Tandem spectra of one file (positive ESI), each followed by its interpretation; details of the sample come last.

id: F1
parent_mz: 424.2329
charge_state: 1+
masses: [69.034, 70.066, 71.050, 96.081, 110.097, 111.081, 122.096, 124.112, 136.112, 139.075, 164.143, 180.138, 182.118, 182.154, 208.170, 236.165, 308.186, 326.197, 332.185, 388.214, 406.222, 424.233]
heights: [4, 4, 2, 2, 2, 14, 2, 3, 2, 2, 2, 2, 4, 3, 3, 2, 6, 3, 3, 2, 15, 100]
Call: C22H34NO7+; most likely C22H33NO7 as [M+H]+. No structure assigned. CE 27.5.
Ranked candidates for C22H33NO7 [M+H]+: 8% CC1CC(C2CCC3C4C(CCCN23)OC2(OC(=O)C(C)C2O)C4CCO)OC1=O (in silico); 3% CCC(O)C1CCC2OC34CCC[N+]1([O-])C2C3C(C)C(C1OC(=O)C(C)=C1OC)O4 (in silico); 89% something else
Peaks: 424.233 = C22H34NO7+ precursor; 406.222 = C22H32NO6+; 332.185 = C19H26NO4+; 326.197 = C17H28NO5+; 308.186 = C17H26NO4+; 236.165 = C14H22NO2+; 208.170 = C13H22NO+; 182.154 = C11H20NO+; 182.118 = C10H16NO2+; 180.138 = C11H18NO+; 164.143 = C11H18N+; 139.075 = C8H11O2+; 136.112 = C9H14N+; 124.112 = C8H14N+; 122.096 = C8H12N+; 111.081 = C7H11O+; 110.097 = C7H12N+; 96.081 = C6H10N+; 71.050 = C4H7O+; 70.066 = C4H8N+; 69.034 = C4H5O+

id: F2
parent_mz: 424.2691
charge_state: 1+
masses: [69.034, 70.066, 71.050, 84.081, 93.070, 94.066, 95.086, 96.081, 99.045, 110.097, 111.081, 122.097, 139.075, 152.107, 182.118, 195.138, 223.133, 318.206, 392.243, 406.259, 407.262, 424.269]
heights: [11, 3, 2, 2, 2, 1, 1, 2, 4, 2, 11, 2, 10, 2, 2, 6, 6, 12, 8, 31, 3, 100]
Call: C23H38NO6+; most likely C23H37NO6 as [M+H]+. No structure assigned. CE 27.5.
Peaks: 424.269 = C23H38NO6+ precursor; 406.259 = C23H36NO5+; 392.243 = C22H34NO5+; 318.206 = C19H28NO3+; 223.133 = C13H19O3+; 195.138 = C12H19O2+; 182.118 = C10H16NO2+; 152.107 = C9H14NO+; 139.075 = C8H11O2+; 122.097 = C8H12N+; 111.081 = C7H11O+; 110.097 = C7H12N+; 99.045 = C5H7O2+; 96.081 = C6H10N+; 95.086 = C7H11+; 94.066 = C6H8N+; 93.070 = C7H9+; 84.081 = C5H10N+; 71.050 = C4H7O+; 70.066 = C4H8N+; 69.034 = C4H5O+

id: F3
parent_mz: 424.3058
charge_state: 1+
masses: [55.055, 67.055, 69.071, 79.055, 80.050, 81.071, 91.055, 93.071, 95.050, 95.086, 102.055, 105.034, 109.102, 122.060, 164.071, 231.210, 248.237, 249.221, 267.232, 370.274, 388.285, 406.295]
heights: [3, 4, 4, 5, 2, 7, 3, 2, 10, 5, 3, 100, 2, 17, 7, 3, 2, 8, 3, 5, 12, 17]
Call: C24H42NO5+; most likely C24H41NO5 as [M+H]+. No structure assigned. CE 27.5.
Peaks: 406.295 = C24H40NO4+; 388.285 = C24H38NO3+; 370.274 = C24H36NO2+; 249.221 = C17H29O+; 164.071 = C9H10NO2+; 122.060 = C7H8NO+; 105.034 = C7H5O+; 95.086 = C7H11+; 95.050 = C6H7O+; 81.071 = C6H9+; 79.055 = C6H7+; 69.071 = C5H9+; 67.055 = C5H7+

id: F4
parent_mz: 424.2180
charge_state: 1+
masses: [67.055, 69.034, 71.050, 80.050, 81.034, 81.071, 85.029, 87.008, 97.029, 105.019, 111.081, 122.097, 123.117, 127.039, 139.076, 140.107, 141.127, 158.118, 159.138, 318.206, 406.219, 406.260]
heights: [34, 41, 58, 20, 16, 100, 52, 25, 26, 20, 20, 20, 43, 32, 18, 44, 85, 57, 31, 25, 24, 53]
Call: The ion is C18H34NO10+. CE 27.5.
Peaks: 159.138 = C9H19O2+; 158.118 = C8H16NO2+; 141.127 = C9H17O+; 139.076 = C8H11O2+; 127.039 = C6H7O3+; 123.117 = C9H15+; 111.081 = C7H11O+; 105.019 = C3H5O4+; 97.029 = C5H5O2+; 87.008 = C3H3O3+; 85.029 = C4H5O2+; 81.071 = C6H9+; 81.034 = C5H5O+; 71.050 = C4H7O+; 69.034 = C4H5O+; 67.055 = C5H7+

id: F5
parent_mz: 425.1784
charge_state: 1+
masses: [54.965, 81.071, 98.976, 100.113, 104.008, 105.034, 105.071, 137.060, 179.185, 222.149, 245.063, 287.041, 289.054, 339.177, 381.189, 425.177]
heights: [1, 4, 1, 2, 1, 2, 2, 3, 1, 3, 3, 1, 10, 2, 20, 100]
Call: C19H30NaO9+; most likely C19H30O9 as [M+Na]+. No structure assigned. CE 27.5.
Ranked candidates for C19H30O9 [M+Na]+: 40% C=CC(C)(CCC=C(C)C)OC1OC(COC(=O)CC(=O)O)C(O)C(O)C1O; 19% CC(C)=CCCC(C)=CCOC1OC(COC(=O)CC(=O)O)C(O)C(O)C1O; 41% something else
Peaks: 425.177 = C19H30NaO9+ precursor; 381.189 = C18H30NaO7+; 339.177 = C16H28NaO6+; 289.054 = C9H14NaO9+; 245.063 = C8H14NaO7+; 137.060 = C8H9O2+; 105.071 = C8H9+; 105.034 = C7H5O+; 81.071 = C6H9+

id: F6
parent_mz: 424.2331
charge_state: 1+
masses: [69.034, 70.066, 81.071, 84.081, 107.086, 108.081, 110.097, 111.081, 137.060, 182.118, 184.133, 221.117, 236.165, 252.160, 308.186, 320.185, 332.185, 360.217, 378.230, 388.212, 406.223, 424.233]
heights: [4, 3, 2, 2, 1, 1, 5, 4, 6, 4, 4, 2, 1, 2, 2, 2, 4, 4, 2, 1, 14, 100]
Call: C22H34NO7+; most likely C22H33NO7 as [M+H]+. No structure assigned. CE 27.5.
Peaks: 424.233 = C22H34NO7+ precursor; 406.223 = C22H32NO6+; 388.212 = C22H30NO5+; 360.217 = C21H30NO4+; 332.185 = C19H26NO4+; 320.185 = C18H26NO4+; 308.186 = C17H26NO4+; 252.160 = C14H22NO3+; 236.165 = C14H22NO2+; 221.117 = C13H17O3+; 184.133 = C10H18NO2+; 182.118 = C10H16NO2+; 137.060 = C8H9O2+; 111.081 = C7H11O+; 110.097 = C7H12N+; 108.081 = C7H10N+; 107.086 = C8H11+; 84.081 = C5H10N+; 81.071 = C6H9+; 70.066 = C4H8N+; 69.034 = C4H5O+

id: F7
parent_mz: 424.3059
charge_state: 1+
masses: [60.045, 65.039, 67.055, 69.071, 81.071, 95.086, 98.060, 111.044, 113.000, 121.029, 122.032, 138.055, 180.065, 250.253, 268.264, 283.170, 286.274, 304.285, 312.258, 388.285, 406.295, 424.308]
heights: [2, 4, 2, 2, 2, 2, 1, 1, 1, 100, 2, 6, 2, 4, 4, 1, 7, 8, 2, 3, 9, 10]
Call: The ion is C24H42NO5+. CE 27.5.
Peaks: 424.308 = C24H42NO5+ precursor; 406.295 = C24H40NO4+; 304.285 = C17H38NO3+; 286.274 = C17H36NO2+; 268.264 = C17H34NO+; 138.055 = C7H8NO2+; 121.029 = C7H5O2+

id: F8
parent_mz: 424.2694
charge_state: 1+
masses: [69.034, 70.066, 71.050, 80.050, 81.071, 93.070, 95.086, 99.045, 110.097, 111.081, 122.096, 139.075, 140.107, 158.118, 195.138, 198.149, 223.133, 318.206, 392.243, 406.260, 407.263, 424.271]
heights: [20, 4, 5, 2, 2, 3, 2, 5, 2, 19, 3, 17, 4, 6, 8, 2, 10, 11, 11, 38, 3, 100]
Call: C23H38NO6+; most likely C23H37NO6 as [M+H]+. No structure assigned. CE 27.5.
Peaks: 424.271 = C23H38NO6+ precursor; 406.260 = C23H36NO5+; 392.243 = C22H34NO5+; 318.206 = C19H28NO3+; 223.133 = C13H19O3+; 198.149 = C11H20NO2+; 195.138 = C12H19O2+; 158.118 = C8H16NO2+; 140.107 = C8H14NO+; 139.075 = C8H11O2+; 122.096 = C8H12N+; 111.081 = C7H11O+; 110.097 = C7H12N+; 99.045 = C5H7O2+; 95.086 = C7H11+; 93.070 = C7H9+; 81.071 = C6H9+; 80.050 = C5H6N+; 71.050 = C4H7O+; 70.066 = C4H8N+; 69.034 = C4H5O+

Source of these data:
Organism listed for the study: Stemona japonica
Instrument: Q Exactive
Data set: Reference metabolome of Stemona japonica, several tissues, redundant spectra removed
